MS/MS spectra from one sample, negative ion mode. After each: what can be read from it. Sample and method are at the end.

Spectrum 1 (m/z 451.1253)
173.0455|1000 C7H9O5-
451.1254|492 C21H23O11- (precursor)
191.0564|456 C7H11O6-
179.0351|440 C9H7O4-
353.0883|404 C16H17O9- (C5H6O2 lost)
135.0453|272 C8H7O2-
93.0345|94 C6H5O-
205.0507|79 C11H9O4-
233.0821|62 C13H13O4-
155.0352|52 C7H7O4-
137.0245|30
161.0251|28
111.0451|26
71.0139|18
277.0717|15
353.0449|13
87.0087|11
67.0190|10
Result: Ion C21H23O11-, likely [M-H]- of C21H24O11; structure open. Class: Organooxygen compounds. (p = 0.97). Energy setting: 27.5.

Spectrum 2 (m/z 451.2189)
191.0564|1000 C7H11O6-
59.0139|911 C2H3O2-
391.1981|645 C18H31O9- (C2H4O2 lost)
173.0457|184 C7H9O5-
71.0137|156 C3H3O2-
101.0244|140 C4H5O3-
331.1779|136 C16H27O7- (C4H8O4 lost)
113.0244|127 C5H5O3-
89.0245|103 C3H5O3-
349.1881|85 C16H29O8- (C4H6O3 lost)
135.0450|84 C8H7O2-
73.0294|83 C3H5O2-
353.0874|72
179.0350|70 C9H7O4-
187.1340|65 C10H19O3-
277.0719|65
233.0826|56 C13H13O4-
85.0295|48 C4H5O2-
Result: Ion formula C20H35O11-; adduct and structure open. (p = 1.00). Energy setting: 27.5.

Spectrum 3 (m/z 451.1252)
113.0244|1000 C5H5O3-
175.0401|69 C10H7O3-
160.0164|40
85.0294|17
59.0139|11
Result: Ion C21H23O11-, likely [M-H]- of C21H24O11; structure open. (p = 0.88). Energy setting: 27.5.

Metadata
Study organism: Coptis chinensis
Mass spectrometer: Q Exactive
Project: Reference metabolome of Coptis chinensis, several tissues, redundant spectra removed
